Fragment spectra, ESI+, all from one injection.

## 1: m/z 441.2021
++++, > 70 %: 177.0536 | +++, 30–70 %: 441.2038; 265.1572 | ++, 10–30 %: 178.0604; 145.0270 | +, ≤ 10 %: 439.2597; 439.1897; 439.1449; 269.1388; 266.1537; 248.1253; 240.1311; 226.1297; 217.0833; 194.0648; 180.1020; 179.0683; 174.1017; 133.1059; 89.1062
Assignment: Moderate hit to Diferuloyl putrescine, COc1cc(C=CC(=O)NCCCCNC(=O)C=Cc2ccc(O)c(OC)c2)ccc1O; C24H28N2O6 as [M+H]+. The formula is firmer than the structure. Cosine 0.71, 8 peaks. It comes off at 190 s.
Annotated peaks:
  145.0270: C9H5O2+
  177.0536: C10H9O3+
  265.1572: C19H21O+
  266.1537: C18H20NO+
  441.2038: C24H29N2O6+ precursor

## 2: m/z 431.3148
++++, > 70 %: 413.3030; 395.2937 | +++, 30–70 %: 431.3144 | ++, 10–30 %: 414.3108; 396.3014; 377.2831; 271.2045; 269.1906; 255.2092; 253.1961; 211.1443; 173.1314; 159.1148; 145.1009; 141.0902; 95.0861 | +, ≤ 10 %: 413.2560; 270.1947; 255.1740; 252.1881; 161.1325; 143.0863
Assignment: Ion formula C27H43O4+; adduct and structure open. Estimated probability 1.00. It comes off at 247 s.
Annotated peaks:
  95.0861: C7H11+
  141.0902: C8H13O2+
  145.1009: C11H13+
  161.1325: C12H17+
  173.1314: C13H17+
  255.1740: C18H23O+
  255.2092: C19H27+
  271.2045: C19H27O+
  377.2831: C27H37O+ (loss of 3 H2O)
  395.2937: C27H39O2+ (loss of 2 H2O)
  396.3014: C27H40O2+•
  413.3030: C27H41O3+ (loss of H2O)
  414.3108: C27H42O3+•
  431.3144: C27H43O4+ precursor

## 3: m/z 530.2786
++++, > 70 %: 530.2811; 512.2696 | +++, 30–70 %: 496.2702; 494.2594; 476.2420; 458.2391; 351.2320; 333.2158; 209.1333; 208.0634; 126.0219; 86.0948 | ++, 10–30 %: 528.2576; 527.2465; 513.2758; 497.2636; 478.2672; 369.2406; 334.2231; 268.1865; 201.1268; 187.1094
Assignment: No annotation. It comes off at 191 s.

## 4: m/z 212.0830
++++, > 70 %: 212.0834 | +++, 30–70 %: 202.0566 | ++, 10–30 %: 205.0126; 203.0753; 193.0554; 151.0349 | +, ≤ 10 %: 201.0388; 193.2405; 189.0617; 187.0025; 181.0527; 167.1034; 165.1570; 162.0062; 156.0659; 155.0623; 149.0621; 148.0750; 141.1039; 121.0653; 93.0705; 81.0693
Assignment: Unassigned. It comes off at 188 s.

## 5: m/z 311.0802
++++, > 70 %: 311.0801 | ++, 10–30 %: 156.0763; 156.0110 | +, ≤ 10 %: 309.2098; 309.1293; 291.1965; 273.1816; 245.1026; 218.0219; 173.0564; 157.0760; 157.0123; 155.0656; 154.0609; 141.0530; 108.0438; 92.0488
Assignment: Sulfadimethoxine, C12H14N4O4S, [M+H]+, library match (level 2). SMILES COc1cc(NS(=O)(=O)c2ccc(N)cc2)nc(OC)n1 Could also be Sulfadoxine (COc1ncnc(NS(=O)(=O)c2ccc(N)cc2)c1OC). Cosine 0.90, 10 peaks. It comes off at 194 s.
Annotated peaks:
  92.0488: C6H6N+
  108.0438: C6H6NO+
  154.0609: C6H8N3O2+
  156.0110: C6H6NO2S+
  156.0763: C6H10N3O2+
  218.0219: C6H8N3O4S+ (loss of C6H7N)
  245.1026: C12H13N4O2+ (loss of H2O2S)
  311.0801: C12H15N4O4S+ precursor

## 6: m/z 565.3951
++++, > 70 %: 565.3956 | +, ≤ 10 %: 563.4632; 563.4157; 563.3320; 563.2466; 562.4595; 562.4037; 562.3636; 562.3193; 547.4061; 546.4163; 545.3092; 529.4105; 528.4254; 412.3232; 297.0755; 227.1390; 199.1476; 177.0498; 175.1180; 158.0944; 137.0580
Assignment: No confident match or formula. It comes off at 243 s.

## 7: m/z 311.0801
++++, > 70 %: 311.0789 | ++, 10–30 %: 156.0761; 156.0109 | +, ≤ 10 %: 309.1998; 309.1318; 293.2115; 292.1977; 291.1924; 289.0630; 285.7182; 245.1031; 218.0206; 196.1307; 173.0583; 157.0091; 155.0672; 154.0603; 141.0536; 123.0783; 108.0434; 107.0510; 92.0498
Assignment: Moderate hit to Sulfadimethoxine, COc1cc(NS(=O)(=O)c2ccc(N)cc2)nc(OC)n1; C12H14N4O4S as [M+H]+. The formula is firmer than the structure. Could also be Sulfadoxine (COc1ncnc(NS(=O)(=O)c2ccc(N)cc2)c1OC). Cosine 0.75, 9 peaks. It comes off at 195 s.
Annotated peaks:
  92.0498: C6H6N+
  108.0434: C6H6NO+
  154.0603: C6H8N3O2+
  156.0109: C6H6NO2S+
  156.0761: C6H10N3O2+
  245.1031: C12H13N4O2+ (loss of H2O2S)
  311.0789: C12H15N4O4S+ precursor

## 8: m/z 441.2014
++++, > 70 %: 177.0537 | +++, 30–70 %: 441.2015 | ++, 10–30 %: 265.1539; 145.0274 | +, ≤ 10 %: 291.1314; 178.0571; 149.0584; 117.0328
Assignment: [M+H]+, C24H28N2O6, COc1cc(C=CC(=O)NCCCCNC(=O)C=Cc2ccc(O)c(OC)c2)ccc1O, Diferuloyl putrescine [level 2] Isomers are not excluded. Belongs to Benzenoids / Phenols. It comes off at 212 s.
Annotated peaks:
  117.0328: C8H5O+
  145.0274: C9H5O2+
  149.0584: C9H9O2+ (*C=Cc1ccc(O)c(OC)c1)
  177.0537: C10H9O3+ feruloyl acylium
  265.1539: C14H21N2O3+ (*NCCCCNC(=O)C=Cc1ccc(O)c(OC)c1)
  441.2015: C24H29N2O6+ precursor

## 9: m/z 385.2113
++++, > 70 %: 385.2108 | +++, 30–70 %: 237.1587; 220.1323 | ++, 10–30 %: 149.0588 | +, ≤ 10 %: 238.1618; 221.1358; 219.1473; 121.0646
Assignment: Ion formula C22H29N2O4+; adduct and structure open. Estimated probability 0.99. It comes off at 189 s.
Annotated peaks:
  121.0646: C8H9O+
  149.0588: C9H9O2+
  220.1323: C13H18NO2+
  237.1587: C13H21N2O2+
  385.2108: C22H29N2O4+ precursor

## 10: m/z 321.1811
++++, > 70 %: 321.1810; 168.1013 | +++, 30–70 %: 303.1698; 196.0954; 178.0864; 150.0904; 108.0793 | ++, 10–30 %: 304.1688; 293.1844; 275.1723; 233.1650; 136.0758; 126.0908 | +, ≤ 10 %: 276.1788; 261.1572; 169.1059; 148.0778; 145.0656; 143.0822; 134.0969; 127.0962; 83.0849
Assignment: C17H25N2O4+; most likely C17H24N2O4 as [M+H]+. No structure assigned. Estimated probability 0.90. It comes off at 202 s.
Annotated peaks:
  83.0849: C6H11+
  126.0908: C7H12NO+
  136.0758: C8H10NO+
  150.0904: C9H12NO+
  168.1013: C9H14NO2+
  178.0864: C10H12NO2+
  196.0954: C10H14NO3+
  233.1650: C14H21N2O+ (loss of C3H4O3)
  293.1844: C16H25N2O3+ (loss of CO)
  303.1698: C17H23N2O3+ (loss of H2O)
  321.1810: C17H25N2O4+ precursor

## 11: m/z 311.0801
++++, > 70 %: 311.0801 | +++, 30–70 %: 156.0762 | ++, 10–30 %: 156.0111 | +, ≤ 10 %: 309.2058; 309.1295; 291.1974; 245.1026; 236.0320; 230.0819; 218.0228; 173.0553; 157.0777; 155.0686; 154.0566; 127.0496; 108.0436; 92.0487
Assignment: [M+H]+ of C12H14N4O4S: Sulfadimethoxine, COc1cc(NS(=O)(=O)c2ccc(N)cc2)nc(OC)n1, or an isomer much like it. Estimated probability 0.98. It comes off at 192 s.
Annotated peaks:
  92.0487: C6H6N+
  108.0436: C6H6NO+
  156.0111: C6H6NO2S+
  156.0762: C6H10N3O2+
  173.0553: C6H9N2O4+
  218.0228: C6H8N3O4S+ (loss of C6H7N)
  245.1026: C12H13N4O2+ (loss of H2O2S)
  311.0801: C12H15N4O4S+ precursor
Candidates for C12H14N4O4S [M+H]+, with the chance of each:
  Sulfadimethoxine, COc1cc(NS(=O)(=O)c2ccc(N)cc2)nc(OC)n1, p=39%
  sulphamoprine, COc1cc(OC)nc(NS(=O)(=O)c2ccc(N)cc2)n1, p=9%
  Sulfadoxine, COc1ncnc(NS(=O)(=O)c2ccc(N)cc2)c1OC, p=5%
  other, p=47%

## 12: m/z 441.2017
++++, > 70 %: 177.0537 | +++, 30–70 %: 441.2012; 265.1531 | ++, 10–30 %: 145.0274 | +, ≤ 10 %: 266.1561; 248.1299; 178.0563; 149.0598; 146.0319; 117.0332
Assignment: C24H28N2O6, seen as [M+H]+. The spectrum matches Diferuloyl putrescine, COc1cc(C=CC(=O)NCCCCNC(=O)C=Cc2ccc(O)c(OC)c2)ccc1O (MSI level 2). No standard was run, so an isomer is possible. Belongs to Benzenoids > Phenols. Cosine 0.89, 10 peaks. It comes off at 203 s.
Annotated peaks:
  117.0332: C8H5O+
  145.0274: C9H5O2+
  149.0598: C9H9O2+ (*C=Cc1ccc(O)c(OC)c1)
  177.0537: C10H9O3+ feruloyl acylium
  265.1531: C14H21N2O3+ (*NCCCCNC(=O)C=Cc1ccc(O)c(OC)c1)
  441.2012: C24H29N2O6+ precursor

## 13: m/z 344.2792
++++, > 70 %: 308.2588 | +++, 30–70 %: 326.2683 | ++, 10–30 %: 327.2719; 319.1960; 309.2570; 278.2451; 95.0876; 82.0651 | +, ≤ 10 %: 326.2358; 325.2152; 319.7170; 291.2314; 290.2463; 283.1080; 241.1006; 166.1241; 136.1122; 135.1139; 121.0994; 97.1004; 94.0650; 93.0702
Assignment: Ion formula C19H38NO4+; adduct and structure open. Estimated probability 0.98. It comes off at 226 s.
Annotated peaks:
  82.0651: C5H8N+
  93.0702: C7H9+
  94.0650: C6H8N+
  97.1004: C7H13+
  136.1122: C9H14N+
  290.2463: C19H32NO+ (loss of 3 H2O)
  291.2314: C19H31O2+ (loss of 2 H2O + NH3)
  308.2588: C19H34NO2+ (loss of 2 H2O)
  326.2683: C19H36NO3+ (loss of H2O)

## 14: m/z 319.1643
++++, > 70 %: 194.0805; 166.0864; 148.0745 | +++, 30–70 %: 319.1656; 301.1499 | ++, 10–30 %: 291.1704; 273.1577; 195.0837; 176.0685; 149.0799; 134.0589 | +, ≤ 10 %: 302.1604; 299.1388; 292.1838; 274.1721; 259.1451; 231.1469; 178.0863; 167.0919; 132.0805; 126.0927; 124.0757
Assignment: C17H23N2O4+; most likely C17H22N2O4 as [M+H]+. No structure assigned. Estimated probability 0.94. It comes off at 189 s.
Annotated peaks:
  124.0757: C7H10NO+
  132.0805: C9H10N+
  134.0589: C8H8NO+
  148.0745: C9H10NO+
  166.0864: C9H12NO2+
  178.0863: C10H12NO2+
  194.0805: C10H12NO3+
  273.1577: C16H21N2O2+ (loss of CH2O2)
  291.1704: C16H23N2O3+ (loss of CO)
  319.1656: C17H23N2O4+ precursor

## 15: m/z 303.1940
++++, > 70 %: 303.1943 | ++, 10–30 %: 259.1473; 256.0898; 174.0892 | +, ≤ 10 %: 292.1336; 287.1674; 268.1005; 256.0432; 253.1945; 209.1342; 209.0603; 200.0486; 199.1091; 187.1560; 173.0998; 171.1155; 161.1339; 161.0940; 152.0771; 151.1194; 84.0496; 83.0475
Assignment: No annotation. It comes off at 195 s.

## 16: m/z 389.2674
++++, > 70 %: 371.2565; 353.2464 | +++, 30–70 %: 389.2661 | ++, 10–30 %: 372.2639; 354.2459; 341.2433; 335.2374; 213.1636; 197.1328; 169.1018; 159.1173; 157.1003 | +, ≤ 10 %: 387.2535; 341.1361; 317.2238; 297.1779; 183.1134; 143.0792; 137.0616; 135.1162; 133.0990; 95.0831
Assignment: Ion formula C24H37O4+; adduct and structure open. Likely class: Steroids and steroid derivatives. Estimated probability 1.00. It comes off at 231 s.
Annotated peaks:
  135.1162: C10H15+
  157.1003: C12H13+
  213.1636: C16H21+
  317.2238: C24H29+ (loss of H8O4)
  353.2464: C24H33O2+ (loss of 2 H2O)
  371.2565: C24H35O3+ (loss of H2O)
  372.2639: C24H36O3+•
  389.2661: C24H37O4+ precursor
Candidates, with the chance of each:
  3beta-Hydroxy-11-oxo-5beta-chol-8-en-24-oic Acid, CC(CCC(=O)O)C1CCC2C3=C(C(=O)CC21C)C1(C)CCC(O)CC1CC3 as [M+H]+, p=4%
  3,12-Diketocholanic acid, CC(CCC(=O)O)C1CCC2C3CCC4CC(=O)CCC4(C)C3CC(=O)C12C as [M+H]+, p=4%
  3beta,7alpha,12alpha-Trihydroxychol-5-en-24-oic Acid, CC(CCC(=O)O)C1CCC2C3C(O)C=C4CC(O)CCC4(C)C3CC(O)C12C as [M+H-H2O]+, p=3%
  other, p=89%

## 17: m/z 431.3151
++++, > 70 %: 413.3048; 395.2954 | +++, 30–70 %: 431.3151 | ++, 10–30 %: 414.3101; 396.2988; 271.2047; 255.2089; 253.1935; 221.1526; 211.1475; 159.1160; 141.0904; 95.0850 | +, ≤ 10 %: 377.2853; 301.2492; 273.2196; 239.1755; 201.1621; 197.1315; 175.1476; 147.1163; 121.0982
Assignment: Ion formula C27H43O4+; adduct and structure open. Likely class: Steroids and steroid derivatives. Estimated probability 1.00. It comes off at 251 s.
Annotated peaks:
  95.0850: C7H11+
  141.0904: C8H13O2+
  147.1163: C11H15+
  159.1160: C12H15+
  175.1476: C13H19+
  197.1315: C15H17+
  201.1621: C15H21+
  211.1475: C16H19+
  221.1526: C14H21O2+
  253.1935: C19H25+
  255.2089: C19H27+
  271.2047: C19H27O+
  273.2196: C19H29O+
  413.3048: C27H41O3+ (loss of H2O)
  431.3151: C27H43O4+ precursor

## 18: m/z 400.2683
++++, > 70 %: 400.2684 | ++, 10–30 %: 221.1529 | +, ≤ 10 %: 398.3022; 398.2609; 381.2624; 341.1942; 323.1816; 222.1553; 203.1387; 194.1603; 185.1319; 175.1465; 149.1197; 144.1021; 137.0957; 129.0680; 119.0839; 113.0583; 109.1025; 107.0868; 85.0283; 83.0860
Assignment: Lipid: CAR 14:2;O2 (C21H37NO6, [M+H]+). Only the carbons, unsaturation and extra oxygens of the chain are known. It comes off at 250 s.
Annotated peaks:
  83.0860: C6H11+
  85.0283: C4H5O2+
  137.0957: C9H13O+
  144.1021: C7H14NO2+
  149.1197: C10H15N+•
  175.1465: C13H19+
  185.1319: C14H17+
  221.1529: C14H21O2+
  341.1942: C18H29O6+ (loss of C3H9N)
  400.2684: C21H38NO6+ precursor

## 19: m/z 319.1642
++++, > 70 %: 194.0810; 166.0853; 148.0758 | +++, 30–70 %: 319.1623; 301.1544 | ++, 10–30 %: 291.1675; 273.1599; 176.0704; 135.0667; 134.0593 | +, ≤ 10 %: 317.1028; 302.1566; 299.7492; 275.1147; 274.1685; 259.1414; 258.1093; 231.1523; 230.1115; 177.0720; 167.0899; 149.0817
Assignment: C17H23N2O4+; most likely C17H22N2O4 as [M+H]+. No structure assigned. Estimated probability 0.93. It comes off at 190 s.
Annotated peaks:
  134.0593: C8H8NO+
  135.0667: C8H9NO+•
  148.0758: C9H10NO+
  166.0853: C9H12NO2+
  176.0704: C10H10NO2+
  194.0810: C10H12NO3+
  273.1599: C16H21N2O2+ (loss of CH2O2)
  301.1544: C17H21N2O3+ (loss of H2O)
  319.1623: C17H23N2O4+ precursor

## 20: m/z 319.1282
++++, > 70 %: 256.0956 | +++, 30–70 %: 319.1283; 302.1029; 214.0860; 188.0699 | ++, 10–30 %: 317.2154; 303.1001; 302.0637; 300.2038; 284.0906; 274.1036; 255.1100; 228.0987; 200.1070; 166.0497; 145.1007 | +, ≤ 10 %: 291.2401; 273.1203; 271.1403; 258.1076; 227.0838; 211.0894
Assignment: Ion formula C16H19N2O5+; adduct and structure open. Estimated probability 0.98. It comes off at 185 s.
Annotated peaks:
  145.1007: C11H13+
  166.0497: C8H8NO3+
  188.0699: C11H10NO2+
  200.1070: C13H14NO+
  214.0860: C13H12NO2+
  228.0987: C11H16O5+•
  255.1100: C12H17NO5+•
  256.0956: C15H14NO3+ (loss of CH5NO2)
  284.0906: C16H14NO4+ (loss of H2O + NH3)
  319.1283: C16H19N2O5+ precursor

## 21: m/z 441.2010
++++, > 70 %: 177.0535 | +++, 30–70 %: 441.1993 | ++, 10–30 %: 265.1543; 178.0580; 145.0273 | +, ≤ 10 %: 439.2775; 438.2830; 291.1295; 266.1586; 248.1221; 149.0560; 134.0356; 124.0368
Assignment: C24H28N2O6, [M+H]+: Diferuloyl putrescine or an isomer (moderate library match). c1c(C=CC(=O)NCCCCNC(=O)C=Cc2ccc(O)c(OC)c2)ccc(O)c1OC. Belongs to Benzenoids > Phenols. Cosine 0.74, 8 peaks. It comes off at 205 s.
Annotated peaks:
  145.0273: C9H5O2+
  149.0560: C4H9N2O4+
  177.0535: C10H9O3+
  265.1543: C14H21N2O3+
  441.1993: C24H29N2O6+ precursor

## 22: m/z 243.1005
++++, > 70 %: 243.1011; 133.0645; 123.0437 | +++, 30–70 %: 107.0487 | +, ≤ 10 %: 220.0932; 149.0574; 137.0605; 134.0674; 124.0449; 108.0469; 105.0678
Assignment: [M+H]+ of Equol (C15H14O3); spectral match. c1cc(O)ccc1C1COc2cc(O)ccc2C1. Compound class: Phenylpropanoids and polyketides / Isoflavonoids. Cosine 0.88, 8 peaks. It comes off at 237 s.
Annotated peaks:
  107.0487: C7H7O+ hydroxybenzyl
  123.0437: C7H7O2+
  133.0645: C9H9O+
  243.1011: C15H15O3+ precursor

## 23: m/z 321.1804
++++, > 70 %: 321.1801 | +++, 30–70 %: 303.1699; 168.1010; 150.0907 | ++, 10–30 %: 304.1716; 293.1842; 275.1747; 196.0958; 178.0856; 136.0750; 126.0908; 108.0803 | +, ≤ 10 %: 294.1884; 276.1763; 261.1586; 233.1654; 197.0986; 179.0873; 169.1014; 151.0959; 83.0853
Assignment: C17H25N2O4+; most likely C17H24N2O4 as [M+H]+. No structure assigned. Estimated probability 0.91. It comes off at 202 s.
Annotated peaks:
  83.0853: C6H11+
  108.0803: C7H10N+
  126.0908: C7H12NO+
  136.0750: C8H10NO+
  150.0907: C9H12NO+
  168.1010: C9H14NO2+
  178.0856: C10H12NO2+
  196.0958: C10H14NO3+
  261.1586: C15H21N2O2+ (loss of C2H4O2)
  275.1747: C16H23N2O2+ (loss of CH2O2)
  293.1842: C16H25N2O3+ (loss of CO)
  303.1699: C17H23N2O3+ (loss of H2O)
  321.1801: C17H25N2O4+ precursor

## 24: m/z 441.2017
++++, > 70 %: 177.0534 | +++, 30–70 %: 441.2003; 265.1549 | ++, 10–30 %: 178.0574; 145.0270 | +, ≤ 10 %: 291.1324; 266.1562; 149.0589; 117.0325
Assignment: Diferuloyl putrescine, C24H28N2O6, [M+H]+, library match (level 2). SMILES C(=O)(C=Cc1ccc(O)c(OC)c1)NCCCCNC(=O)C=Cc1ccc(O)c(OC)c1. It comes off at 214 s.
Annotated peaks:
  117.0325: C8H5O+
  145.0270: C9H5O2+
  149.0589: C9H9O2+ (*C=Cc1ccc(O)c(OC)c1)
  177.0534: C10H9O3+ feruloyl acylium
  265.1549: C14H21N2O3+ (*NCCCCNC(=O)C=Cc1ccc(O)c(OC)c1)
  441.2003: C24H29N2O6+ precursor

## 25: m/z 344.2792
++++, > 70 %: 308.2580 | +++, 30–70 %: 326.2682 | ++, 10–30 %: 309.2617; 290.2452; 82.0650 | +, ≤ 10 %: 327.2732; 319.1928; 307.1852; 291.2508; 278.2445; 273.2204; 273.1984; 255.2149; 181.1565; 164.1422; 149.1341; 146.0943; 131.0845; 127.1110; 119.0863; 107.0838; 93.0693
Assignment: Ion formula C19H38NO4+; adduct and structure open. Estimated probability 1.00. It comes off at 223 s.
Annotated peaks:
  82.0650: C5H8N+
  93.0693: C7H9+
  127.1110: C8H15O+
  131.0845: C10H11+
  164.1422: C11H18N+
  273.2204: C19H29O+ (loss of H9NO3)
  308.2580: C19H34NO2+ (loss of 2 H2O)
  326.2682: C19H36NO3+ (loss of H2O)

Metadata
Organism or sample type: Mus musculus
Mass spectrometer: maXis
Preparation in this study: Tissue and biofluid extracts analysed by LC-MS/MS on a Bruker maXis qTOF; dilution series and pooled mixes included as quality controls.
Material: feces
Treatment: saline, Streptococcus
Study: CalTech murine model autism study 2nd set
